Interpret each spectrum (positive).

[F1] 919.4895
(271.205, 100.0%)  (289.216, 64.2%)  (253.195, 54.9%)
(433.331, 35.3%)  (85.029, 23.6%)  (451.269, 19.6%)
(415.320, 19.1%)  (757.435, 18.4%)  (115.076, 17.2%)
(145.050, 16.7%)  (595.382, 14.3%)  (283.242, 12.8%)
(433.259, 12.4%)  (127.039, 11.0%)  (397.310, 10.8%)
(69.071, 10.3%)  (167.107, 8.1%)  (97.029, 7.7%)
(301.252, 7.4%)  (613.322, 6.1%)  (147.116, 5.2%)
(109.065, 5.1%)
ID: Composition C45H75O19+; not identified further. Class: Steroids and steroid derivatives. RT = 4.9 min.
Peak formulas, by exact mass: m/z 757.435 C39H65O14+; m/z 613.322 C31H49O12+; m/z 595.382 C33H55O9+; m/z 451.269 C25H39O7+; m/z 433.331 C27H45O4+; m/z 433.259 C25H37O6+; m/z 415.320 C27H43O3+; m/z 397.310 C27H41O2+; m/z 301.252 C21H33O+; m/z 289.216 C19H29O2+; m/z 283.242 C21H31+; m/z 271.205 C19H27O+; m/z 253.195 C19H25+; m/z 167.107 C10H15O2+; m/z 147.116 C11H15+; m/z 145.050 C6H9O4+; m/z 127.039 C6H7O3+; m/z 115.076 C6H11O2+; m/z 109.065 C7H9O+; m/z 97.029 C5H5O2+; m/z 85.029 C4H5O2+; m/z 69.071 C5H9+
Structure candidates for C45H74O19 [M+H]+, most likely first: 0.04 CC(CCC1(O)OC2CC3C4CC=C5CC(OC6OC(CO)C(OC7OC(CO)C(O)C(O)C7O)C(O)C6O)CCC5(C)C4CCC3(C)C2C1C)COC1OC(CO)C(O)C(O)C1O; 0.04 Melongoside O, CC(CCC1(O)OC2CC3C4CC=C5CC(OC6OC(CO)C(O)C(OC7OC(CO)C(O)C(O)C7O)C6O)CCC5(C)C4CCC3(C)C2C1C)COC1OC(CO)C(O)C(O)C1O; 0.03 CC(CCC1(O)OC2CC3C4CC=C5CC(OC6OC(CO)C(O)C(O)C6OC6OC(CO)C(O)C(O)C6O)CCC5(C)C4CCC3(C)C2C1C)COC1OC(CO)C(O)C(O)C1O; 0.89 none of these

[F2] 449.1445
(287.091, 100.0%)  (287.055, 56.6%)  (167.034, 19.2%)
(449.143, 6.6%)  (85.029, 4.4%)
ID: Likely formula C22H24O10 ([M+H]+, ion C22H25O10+). Class: Flavonoids. RT = 4.2 min.
Peak formulas, by exact mass: m/z 449.143 C22H25O10+ precursor; m/z 287.091 C16H15O5+; m/z 287.055 C15H11O6+; m/z 167.034 C8H7O4+; m/z 85.029 C4H5O2+
Structure candidates for C22H24O10 [M+H]+, most likely first: 0.49 Sakuranin, COc1cc2c(c(OC3OC(CO)C(O)C(O)C3O)c1)C(=O)CC(c1ccc(O)cc1)O2; 0.08 COc1cc(O)c(C(=O)C=Cc2ccc(O)cc2)c(OC2OC(CO)C(O)C(O)C2O)c1; 0.43 none of these

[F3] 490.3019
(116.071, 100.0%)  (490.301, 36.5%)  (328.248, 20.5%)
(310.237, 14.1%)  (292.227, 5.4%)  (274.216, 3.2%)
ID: Tentative composition C24H44NO9+. RT = 4.4 min.
Peak formulas, by exact mass: m/z 490.301 C24H44NO9+ precursor; m/z 328.248 C18H34NO4+; m/z 310.237 C18H32NO3+; m/z 292.227 C18H30NO2+; m/z 116.071 C5H10NO2+

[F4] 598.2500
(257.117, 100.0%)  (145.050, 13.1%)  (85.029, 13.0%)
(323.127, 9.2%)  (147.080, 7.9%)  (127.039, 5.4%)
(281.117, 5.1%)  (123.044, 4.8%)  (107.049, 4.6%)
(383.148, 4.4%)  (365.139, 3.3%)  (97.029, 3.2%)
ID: Likely formula C28H36O13 ([M+NH4]+, ion C28H40NO13+). RT = 4.3 min.
Peak formulas, by exact mass: m/z 323.127 C20H19O4+; m/z 281.117 C18H17O3+; m/z 257.117 C16H17O3+; m/z 147.080 C10H11O+; m/z 145.050 C6H9O4+; m/z 127.039 C6H7O3+; m/z 123.044 C7H7O2+; m/z 107.049 C7H7O+; m/z 85.029 C4H5O2+

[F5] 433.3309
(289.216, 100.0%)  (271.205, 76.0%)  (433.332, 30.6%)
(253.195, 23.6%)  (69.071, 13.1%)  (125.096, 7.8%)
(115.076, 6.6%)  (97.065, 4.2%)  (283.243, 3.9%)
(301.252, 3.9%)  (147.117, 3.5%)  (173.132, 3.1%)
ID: Composition C27H45O4+; not identified further. Class: Prenol lipids. Possibly an in-source product of F1. RT = 4.9 min.
Peak formulas, by exact mass: m/z 433.332 C27H45O4+ precursor; m/z 289.216 C19H29O2+; m/z 271.205 C19H27O+; m/z 125.096 C8H13O+; m/z 115.076 C6H11O2+; m/z 97.065 C6H9O+; m/z 69.071 C5H9+

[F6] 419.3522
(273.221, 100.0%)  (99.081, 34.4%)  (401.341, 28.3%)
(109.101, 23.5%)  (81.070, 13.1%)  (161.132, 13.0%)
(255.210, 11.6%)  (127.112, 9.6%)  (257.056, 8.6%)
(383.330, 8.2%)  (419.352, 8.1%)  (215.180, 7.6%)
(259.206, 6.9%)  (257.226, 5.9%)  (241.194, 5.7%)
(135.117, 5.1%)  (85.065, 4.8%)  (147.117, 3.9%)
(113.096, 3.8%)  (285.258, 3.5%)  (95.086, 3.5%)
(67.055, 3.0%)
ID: Composition C27H47O3+; not identified further. Class: Steroids and steroid derivatives. RT = 4.8 min.
Peak formulas, by exact mass: m/z 419.352 C27H47O3+ precursor; m/z 401.341 C27H45O2+ loss of H2O; m/z 383.330 C27H43O+ loss of 2 H2O; m/z 273.221 C19H29O+; m/z 259.206 C18H27O+; m/z 257.226 C19H29+; m/z 215.180 C16H23+; m/z 161.132 C12H17+; m/z 135.117 C10H15+; m/z 127.112 C8H15O+; m/z 109.101 C8H13+; m/z 99.081 C6H11O+; m/z 85.065 C5H9O+; m/z 81.070 C6H9+

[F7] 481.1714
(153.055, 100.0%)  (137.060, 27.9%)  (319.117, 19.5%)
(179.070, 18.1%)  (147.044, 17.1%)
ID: Likely formula C23H28O11 ([M+H]+, ion C23H29O11+). RT = 4.5 min.
Peak formulas, by exact mass: m/z 319.117 C17H19O6+; m/z 179.070 C10H11O3+; m/z 153.055 C8H9O3+; m/z 147.044 C9H7O2+; m/z 137.060 C8H9O2+

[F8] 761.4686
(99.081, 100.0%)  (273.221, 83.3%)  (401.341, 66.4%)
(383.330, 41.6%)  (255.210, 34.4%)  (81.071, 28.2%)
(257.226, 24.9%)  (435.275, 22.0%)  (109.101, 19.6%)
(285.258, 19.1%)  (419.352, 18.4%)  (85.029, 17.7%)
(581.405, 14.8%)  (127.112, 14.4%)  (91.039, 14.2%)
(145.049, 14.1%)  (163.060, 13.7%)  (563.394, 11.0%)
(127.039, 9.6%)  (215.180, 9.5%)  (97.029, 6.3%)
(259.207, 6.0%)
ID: Likely formula C39H68O14 ([M+H]+, ion C39H69O14+). Class: Steroids and steroid derivatives. RT = 4.8 min.
Peak formulas, by exact mass: m/z 581.405 C33H57O8+; m/z 563.394 C33H55O7+; m/z 435.275 C25H39O6+; m/z 419.352 C27H47O3+; m/z 401.341 C27H45O2+; m/z 383.330 C27H43O+; m/z 285.258 C21H33+; m/z 273.221 C19H29O+; m/z 257.226 C19H29+; m/z 255.210 C19H27+; m/z 215.180 C16H23+; m/z 163.060 C6H11O5+; m/z 145.049 C6H9O4+; m/z 127.112 C8H15O+; m/z 127.039 C6H7O3+; m/z 109.101 C8H13+; m/z 99.081 C6H11O+; m/z 97.029 C5H5O2+; m/z 91.039 C3H7O3+; m/z 85.029 C4H5O2+; m/z 81.071 C6H9+

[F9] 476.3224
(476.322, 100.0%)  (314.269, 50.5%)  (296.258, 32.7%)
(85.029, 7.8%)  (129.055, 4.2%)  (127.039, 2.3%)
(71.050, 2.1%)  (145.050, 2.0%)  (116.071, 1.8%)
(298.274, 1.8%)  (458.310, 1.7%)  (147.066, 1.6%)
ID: Likely formula C24H45NO8 ([M+H]+, ion C24H46NO8+). RT = 4.7 min.
Peak formulas, by exact mass: m/z 476.322 C24H46NO8+ precursor; m/z 314.269 C18H36NO3+; m/z 296.258 C18H34NO2+; m/z 145.050 C6H9O4+; m/z 129.055 C6H9O3+; m/z 127.039 C6H7O3+; m/z 85.029 C4H5O2+; m/z 71.050 C4H7O+

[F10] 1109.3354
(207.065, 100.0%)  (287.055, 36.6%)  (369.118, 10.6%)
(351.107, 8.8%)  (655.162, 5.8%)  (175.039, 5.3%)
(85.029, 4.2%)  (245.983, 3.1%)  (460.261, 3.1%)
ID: Likely formula C50H60O28 ([M+H]+, ion C50H61O28+). RT = 4.5 min.
Peak formulas, by exact mass: m/z 369.118 C17H21O9+; m/z 351.107 C17H19O8+; m/z 287.055 C15H11O6+; m/z 207.065 C11H11O4+; m/z 175.039 C10H7O3+; m/z 85.029 C4H5O2+
Structure candidates for C50H60O28 [M+H]+, most likely first: 0.04 COc1cc(C=CC(=O)OCC2OC(OC3C(Oc4c(-c5ccc(O)cc5)oc5cc(OC6OC(C)C(O)C(O)C6O)cc(O)c5c4=O)OC(COC4OC(C)C(O)C(O)C4O)C(O)C3O)C(O)C(O)C2O)cc(OC)c1O (in silico); 0.03 COc1cc(C=CC(=O)OCC2OC(Oc3cc(O)c4c(=O)c(OC5OC(COC6OC(C)C(O)C(O)C6O)C(O)C(O)C5OC5OC(C)C(O)C(O)C5O)c(-c5ccc(O)cc5)oc4c3)C(O)C(O)C2O)cc(OC)c1O (in silico); 0.03 COc1cc(C=CC(=O)OCC2OC(OCC3OC(Oc4c(-c5ccc(O)cc5)oc5cc(OC6OC(C)C(O)C(O)C6O)cc(O)c5c4=O)C(OC4OC(C)C(O)C(O)C4O)C(O)C3O)C(O)C(O)C2O)cc(OC)c1O (in silico); 0.90 none of these

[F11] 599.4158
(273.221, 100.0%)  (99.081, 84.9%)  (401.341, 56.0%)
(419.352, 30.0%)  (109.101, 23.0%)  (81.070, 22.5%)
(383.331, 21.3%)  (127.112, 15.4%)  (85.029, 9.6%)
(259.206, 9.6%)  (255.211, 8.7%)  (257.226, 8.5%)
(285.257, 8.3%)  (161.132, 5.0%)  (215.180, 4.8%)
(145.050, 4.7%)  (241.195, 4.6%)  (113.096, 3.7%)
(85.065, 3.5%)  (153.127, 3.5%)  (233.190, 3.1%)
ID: Likely formula C33H58O9 ([M+H]+, ion C33H59O9+). Class: Steroids and steroid derivatives. RT = 4.8 min.
Peak formulas, by exact mass: m/z 419.352 C27H47O3+; m/z 401.341 C27H45O2+; m/z 273.221 C19H29O+; m/z 259.206 C18H27O+; m/z 257.226 C19H29+; m/z 255.211 C19H27+; m/z 241.195 C18H25+; m/z 215.180 C16H23+; m/z 161.132 C12H17+; m/z 145.050 C6H9O4+; m/z 127.112 C8H15O+; m/z 109.101 C8H13+; m/z 99.081 C6H11O+; m/z 85.029 C4H5O2+; m/z 81.070 C6H9+
Structure candidates for C33H58O9 [M+H]+, most likely first: 0.12 CC(CCC(O)C(C)C1C(O)CC2C3CCC4CC(O)CCC4(C)C3CCC21C)COC1OC(CO)C(O)C(O)C1O (in silico); 0.88 none of these

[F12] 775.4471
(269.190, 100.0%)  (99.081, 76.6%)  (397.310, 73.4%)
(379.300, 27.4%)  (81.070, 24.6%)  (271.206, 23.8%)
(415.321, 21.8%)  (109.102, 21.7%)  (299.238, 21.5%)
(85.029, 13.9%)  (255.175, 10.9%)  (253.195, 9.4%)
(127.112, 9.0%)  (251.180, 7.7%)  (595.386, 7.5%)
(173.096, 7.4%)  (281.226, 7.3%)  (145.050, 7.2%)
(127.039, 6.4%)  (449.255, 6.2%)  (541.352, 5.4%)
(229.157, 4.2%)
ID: Likely formula C39H66O15 ([M+H]+, ion C39H67O15+). Class: Steroids and steroid derivatives. RT = 4.9 min.
Peak formulas, by exact mass: m/z 595.386 C33H55O9+; m/z 449.255 C25H37O7+; m/z 415.321 C27H43O3+; m/z 397.310 C27H41O2+; m/z 379.300 C27H39O+; m/z 299.238 C21H31O+; m/z 281.226 C21H29+; m/z 271.206 C19H27O+; m/z 269.190 C19H25O+; m/z 255.175 C18H23O+; m/z 253.195 C19H25+; m/z 251.180 C19H23+; m/z 173.096 C12H13O+; m/z 145.050 C6H9O4+; m/z 127.112 C8H15O+; m/z 127.039 C6H7O3+; m/z 109.102 C8H13+; m/z 99.081 C6H11O+; m/z 85.029 C4H5O2+; m/z 81.070 C6H9+

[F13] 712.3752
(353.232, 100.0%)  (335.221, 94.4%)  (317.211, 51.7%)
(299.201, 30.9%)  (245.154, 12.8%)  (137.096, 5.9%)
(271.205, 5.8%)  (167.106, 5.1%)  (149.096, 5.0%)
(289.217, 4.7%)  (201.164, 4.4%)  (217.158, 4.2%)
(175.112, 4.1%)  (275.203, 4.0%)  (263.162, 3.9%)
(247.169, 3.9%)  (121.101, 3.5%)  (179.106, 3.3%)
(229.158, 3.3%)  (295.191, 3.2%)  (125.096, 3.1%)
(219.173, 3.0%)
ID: Likely formula C32H54O16 ([M+NH4]+, ion C32H58NO16+). Class: Prenol lipids. RT = 4.8 min.
Peak formulas, by exact mass: m/z 353.232 C20H33O5+; m/z 335.221 C20H31O4+; m/z 317.211 C20H29O3+; m/z 299.201 C20H27O2+; m/z 289.217 C19H29O2+; m/z 271.205 C19H27O+; m/z 245.154 C16H21O2+; m/z 217.158 C15H21O+; m/z 201.164 C15H21+; m/z 175.112 C12H15O+; m/z 167.106 C10H15O2+; m/z 149.096 C10H13O+; m/z 137.096 C9H13O+

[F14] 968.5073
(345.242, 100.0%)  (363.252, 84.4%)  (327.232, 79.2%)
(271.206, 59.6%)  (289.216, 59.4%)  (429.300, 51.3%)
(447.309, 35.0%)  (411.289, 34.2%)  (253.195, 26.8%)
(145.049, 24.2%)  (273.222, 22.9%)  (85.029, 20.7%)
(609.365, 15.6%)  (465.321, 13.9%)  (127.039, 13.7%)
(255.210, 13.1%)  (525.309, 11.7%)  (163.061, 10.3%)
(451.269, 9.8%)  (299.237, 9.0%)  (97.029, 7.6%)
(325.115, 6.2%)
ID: Likely formula C45H74O21 ([M+NH4]+, ion C45H78NO21+). RT = 4.8 min.
Peak formulas, by exact mass: m/z 465.321 C27H45O6+; m/z 451.269 C25H39O7+; m/z 447.309 C27H43O5+; m/z 429.300 C27H41O4+; m/z 411.289 C27H39O3+; m/z 363.252 C22H35O4+; m/z 345.242 C22H33O3+; m/z 327.232 C22H31O2+; m/z 299.237 C21H31O+; m/z 289.216 C19H29O2+; m/z 273.222 C19H29O+; m/z 271.206 C19H27O+; m/z 255.210 C19H27+; m/z 253.195 C19H25+; m/z 163.061 C6H11O5+; m/z 145.049 C6H9O4+; m/z 127.039 C6H7O3+; m/z 97.029 C5H5O2+; m/z 85.029 C4H5O2+

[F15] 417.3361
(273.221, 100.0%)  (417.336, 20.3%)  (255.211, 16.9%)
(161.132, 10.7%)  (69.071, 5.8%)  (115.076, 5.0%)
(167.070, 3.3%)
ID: [M+H]+, C27H44O3, CC1CCC2(OC1)OC1CC3C4CCC5CC(O)CCC5(C)C4CCC3(C)C1C2C, Tigogenin [level 2] Isomers are not excluded. Class: Lipids and lipid-like molecules / Prenol lipids. RT = 4.9 min.
Peak formulas, by exact mass: m/z 417.336 C27H45O3+ precursor; m/z 273.221 C19H29O+; m/z 255.211 C19H27+; m/z 161.132 C12H17+; m/z 115.076 C6H11O2+; m/z 69.071 C5H9+

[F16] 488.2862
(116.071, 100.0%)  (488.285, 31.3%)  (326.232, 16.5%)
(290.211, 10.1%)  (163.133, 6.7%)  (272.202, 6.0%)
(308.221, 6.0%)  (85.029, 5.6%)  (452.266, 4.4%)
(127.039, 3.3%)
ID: Tentative composition C24H42NO9+. Another ion of the same compound would help confirm this. RT = 4.2 min.
Peak formulas, by exact mass: m/z 488.285 C24H42NO9+ precursor; m/z 452.266 C24H38NO7+ loss of 2 H2O; m/z 326.232 C18H32NO4+; m/z 308.221 C18H30NO3+; m/z 290.211 C18H28NO2+; m/z 163.133 C8H19O3+; m/z 116.071 C5H10NO2+; m/z 85.029 C4H5O2+

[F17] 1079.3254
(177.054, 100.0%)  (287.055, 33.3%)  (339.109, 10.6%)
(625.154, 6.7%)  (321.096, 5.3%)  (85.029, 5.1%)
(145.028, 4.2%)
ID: Likely formula C49H58O27 ([M+H]+, ion C49H59O27+). Class: Flavonoids. RT = 4.5 min.
Peak formulas, by exact mass: m/z 625.154 C31H29O14+; m/z 287.055 C15H11O6+; m/z 177.054 C10H9O3+; m/z 145.028 C9H5O2+; m/z 85.029 C4H5O2+
Structure candidates for C49H58O27 [M+H]+, most likely first: 0.10 COc1cc(C=CC(=O)OCC2OC(Oc3cc(O)c4c(=O)c(OC5OC(COC6OC(C)C(O)C(O)C6O)C(O)C(O)C5OC5OC(C)C(O)C(O)C5O)c(-c5ccc(O)cc5)oc4c3)C(O)C(O)C2O)ccc1O (in silico); 0.04 COc1cc(C=CC(=O)OCC2OC(OC3C(Oc4c(-c5ccc(O)cc5)oc5cc(OC6OC(C)C(O)C(O)C6O)cc(O)c5c4=O)OC(COC4OC(C)C(O)C(O)C4O)C(O)C3O)C(O)C(O)C2O)ccc1O (in silico); 0.03 COc1cc(C=CC(=O)OCC2OC(Oc3cc(O)c4c(=O)c(OC5OC(COC6OC(C)C(O)C(O)C6O)C(O)C(O)C5O)c(-c5ccc(O)cc5)oc4c3)C(OC3OC(C)C(O)C(O)C3O)C(O)C2O)ccc1O (in silico); 0.83 none of these

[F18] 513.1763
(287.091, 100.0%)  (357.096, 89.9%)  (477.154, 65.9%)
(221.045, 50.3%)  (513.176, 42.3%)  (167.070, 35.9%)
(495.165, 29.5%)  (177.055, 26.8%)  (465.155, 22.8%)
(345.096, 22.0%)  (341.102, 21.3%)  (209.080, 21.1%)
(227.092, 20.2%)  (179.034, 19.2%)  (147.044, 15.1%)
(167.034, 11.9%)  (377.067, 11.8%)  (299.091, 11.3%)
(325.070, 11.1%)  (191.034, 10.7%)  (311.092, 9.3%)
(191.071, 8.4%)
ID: Composition C27H29O10+; not identified further. RT = 4.7 min.
Peak formulas, by exact mass: m/z 513.176 C27H29O10+ precursor; m/z 495.165 C27H27O9+ loss of H2O; m/z 477.154 C27H25O8+ loss of 2 H2O; m/z 465.155 C26H25O8+ loss of CH4O2; m/z 357.096 C19H17O7+; m/z 345.096 C18H17O7+; m/z 341.102 C19H17O6+; m/z 325.070 C18H13O6+; m/z 311.092 C18H15O5+; m/z 299.091 C17H15O5+; m/z 287.091 C16H15O5+; m/z 227.092 C11H15O5+; m/z 221.045 C11H9O5+; m/z 209.080 C11H13O4+; m/z 191.071 C11H11O3+; m/z 191.034 C10H7O4+; m/z 179.034 C9H7O4+; m/z 177.055 C10H9O3+; m/z 167.070 C9H11O3+; m/z 167.034 C8H7O4+; m/z 147.044 C9H7O2+

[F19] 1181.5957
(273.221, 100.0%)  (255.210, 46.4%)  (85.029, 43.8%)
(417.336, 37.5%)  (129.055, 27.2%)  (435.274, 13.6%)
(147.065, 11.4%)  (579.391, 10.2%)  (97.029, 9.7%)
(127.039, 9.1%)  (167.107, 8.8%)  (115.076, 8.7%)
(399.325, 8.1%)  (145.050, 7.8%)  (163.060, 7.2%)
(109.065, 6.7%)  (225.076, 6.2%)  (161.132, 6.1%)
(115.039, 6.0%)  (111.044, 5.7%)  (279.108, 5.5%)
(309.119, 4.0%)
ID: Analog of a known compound (CC(CCC1(O)OC2CC3C4CCC5CC(OC6OC(CO)C(O)C(OC7OCC(O)C(O)C7OC7OC(C)C(O)C(O)C7OC7OC(CO)C(O)C(O)C7O)C6O)CCC5(C)C4CCC3(C)C2C1C)COC1OC(CO)C(O)C(O)C1O); mass difference -18.0106, -H2O. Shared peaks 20, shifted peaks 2. Ion formula C56H93O26+. The link is tentative. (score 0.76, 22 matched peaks). RT = 4.9 min.
Peak formulas, by exact mass: m/z 417.336 C27H45O3+; m/z 399.325 C27H43O2+; m/z 273.221 C19H29O+; m/z 255.210 C19H27+; m/z 225.076 C11H13O5+; m/z 167.107 C10H15O2+; m/z 163.060 C6H11O5+; m/z 161.132 C12H17+; m/z 147.065 C6H11O4+; m/z 145.050 C6H9O4+; m/z 129.055 C6H9O3+; m/z 127.039 C6H7O3+; m/z 115.076 C6H11O2+; m/z 115.039 C5H7O3+; m/z 111.044 C6H7O2+; m/z 109.065 C7H9O+; m/z 97.029 C5H5O2+; m/z 85.029 C4H5O2+

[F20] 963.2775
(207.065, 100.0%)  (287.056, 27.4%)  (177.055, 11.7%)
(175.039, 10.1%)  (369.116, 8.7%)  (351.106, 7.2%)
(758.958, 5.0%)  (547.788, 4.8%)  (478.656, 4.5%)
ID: Likely formula C44H50O24 ([M+H]+, ion C44H51O24+). Class: Flavonoids. RT = 4.6 min.
Peak formulas, by exact mass: m/z 287.056 C15H11O6+; m/z 207.065 C11H11O4+; m/z 177.055 C10H9O3+; m/z 175.039 C10H7O3+
Structure candidates for C44H50O24 [M+H]+, most likely first: 0.07 COc1cc(C=CC(=O)OCC2OC(Oc3cc(O)c4c(=O)c(OC5OC(CO)C(O)C(O)C5OC5OC(C)C(O)C(O)C5O)c(-c5ccc(O)cc5)oc4c3)C(O)C(O)C2O)cc(OC)c1O (in silico); 0.05 COc1cc(C=CC(=O)OCC2OC(OC3C(Oc4c(-c5ccc(O)cc5)oc5cc(OC6OC(C)C(O)C(O)C6O)cc(O)c5c4=O)OC(CO)C(O)C3O)C(O)C(O)C2O)cc(OC)c1O; 0.04 COc1cc(C=CC(=O)OC2C(OC3C(Oc4c(-c5ccc(O)cc5)oc5cc(OC6OC(C)C(O)C(O)C6O)cc(O)c5c4=O)OC(CO)C(O)C3O)OC(CO)C(O)C2O)cc(OC)c1O; 0.03 COc1cc(C=CC(=O)OCC2OC(Oc3cc(O)c4c(=O)c(OC5OC(COC6OC(C)C(O)C(O)C6O)C(O)C(O)C5O)c(-c5ccc(O)cc5)oc4c3)C(O)C(O)C2O)cc(OC)c1O (in silico); 0.81 none of these

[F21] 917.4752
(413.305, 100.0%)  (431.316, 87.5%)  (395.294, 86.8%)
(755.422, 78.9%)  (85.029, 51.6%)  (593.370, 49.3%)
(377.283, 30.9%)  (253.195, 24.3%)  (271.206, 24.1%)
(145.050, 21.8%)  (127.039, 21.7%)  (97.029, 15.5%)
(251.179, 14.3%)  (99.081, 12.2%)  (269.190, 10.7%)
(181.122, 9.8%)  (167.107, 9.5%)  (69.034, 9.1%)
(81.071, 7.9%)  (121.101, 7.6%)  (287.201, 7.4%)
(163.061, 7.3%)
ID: Composition C45H73O19+; not identified further. Class: Steroids and steroid derivatives. RT = 4.7 min.
Peak formulas, by exact mass: m/z 755.422 C39H63O14+; m/z 431.316 C27H43O4+; m/z 413.305 C27H41O3+; m/z 395.294 C27H39O2+; m/z 377.283 C27H37O+; m/z 287.201 C19H27O2+; m/z 271.206 C19H27O+; m/z 269.190 C19H25O+; m/z 253.195 C19H25+; m/z 251.179 C19H23+; m/z 181.122 C11H17O2+; m/z 167.107 C10H15O2+; m/z 163.061 C6H11O5+; m/z 145.050 C6H9O4+; m/z 127.039 C6H7O3+; m/z 121.101 C9H13+; m/z 99.081 C6H11O+; m/z 97.029 C5H5O2+; m/z 85.029 C4H5O2+; m/z 81.071 C6H9+; m/z 69.034 C4H5O+

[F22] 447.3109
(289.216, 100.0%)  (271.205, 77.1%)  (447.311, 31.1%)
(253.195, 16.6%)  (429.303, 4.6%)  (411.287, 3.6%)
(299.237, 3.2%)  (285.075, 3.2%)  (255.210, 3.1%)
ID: Composition C27H43O5+; not identified further. Class: Steroids and steroid derivatives. RT = 4.8 min.
Peak formulas, by exact mass: m/z 447.311 C27H43O5+ precursor; m/z 289.216 C19H29O2+; m/z 271.205 C19H27O+; m/z 253.195 C19H25+

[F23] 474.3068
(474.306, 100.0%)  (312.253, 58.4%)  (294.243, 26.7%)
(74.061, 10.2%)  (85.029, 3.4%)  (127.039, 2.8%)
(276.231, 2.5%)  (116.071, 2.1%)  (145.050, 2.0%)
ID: Tentative composition C24H44NO8+. Class: Fatty Acyls. RT = 4.6 min.
Peak formulas, by exact mass: m/z 474.306 C24H44NO8+ precursor; m/z 312.253 C18H34NO3+; m/z 294.243 C18H32NO2+; m/z 276.231 C18H30NO+; m/z 127.039 C6H7O3+; m/z 85.029 C4H5O2+; m/z 74.061 C3H8NO+

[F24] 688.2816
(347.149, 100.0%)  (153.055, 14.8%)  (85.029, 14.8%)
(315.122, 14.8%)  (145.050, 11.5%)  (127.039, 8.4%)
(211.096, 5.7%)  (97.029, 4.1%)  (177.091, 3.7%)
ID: Likely formula C31H42O16 ([M+NH4]+, ion C31H46NO16+). RT = 5.0 min.
Peak formulas, by exact mass: m/z 347.149 C19H23O6+; m/z 315.122 C18H19O5+; m/z 211.096 C11H15O4+; m/z 153.055 C8H9O3+; m/z 145.050 C6H9O4+; m/z 127.039 C6H7O3+; m/z 97.029 C5H5O2+; m/z 85.029 C4H5O2+

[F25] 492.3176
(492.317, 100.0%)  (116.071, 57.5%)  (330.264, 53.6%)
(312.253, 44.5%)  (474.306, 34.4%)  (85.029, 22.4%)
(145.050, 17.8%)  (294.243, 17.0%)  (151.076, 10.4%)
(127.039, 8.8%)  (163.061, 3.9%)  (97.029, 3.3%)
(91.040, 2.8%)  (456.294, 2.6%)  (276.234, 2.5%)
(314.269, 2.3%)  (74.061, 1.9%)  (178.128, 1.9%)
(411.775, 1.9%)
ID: Likely formula C24H45NO9 ([M+H]+, ion C24H46NO9+). Class: Fatty Acyls. RT = 4.4 min.
Peak formulas, by exact mass: m/z 492.317 C24H46NO9+ precursor; m/z 474.306 C24H44NO8+ loss of H2O; m/z 330.264 C18H36NO4+; m/z 314.269 C18H36NO3+; m/z 312.253 C18H34NO3+; m/z 294.243 C18H32NO2+; m/z 163.061 C6H11O5+; m/z 151.076 C9H11O2+; m/z 145.050 C6H9O4+; m/z 127.039 C6H7O3+; m/z 116.071 C5H10NO2+; m/z 97.029 C5H5O2+; m/z 91.040 C3H7O3+; m/z 85.029 C4H5O2+

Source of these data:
Organism or sample type: Agave tequilana
Mass spectrometer: Orbitrap Fusion
Material: leaf
Setting: botanical garden, adult live plants
Study: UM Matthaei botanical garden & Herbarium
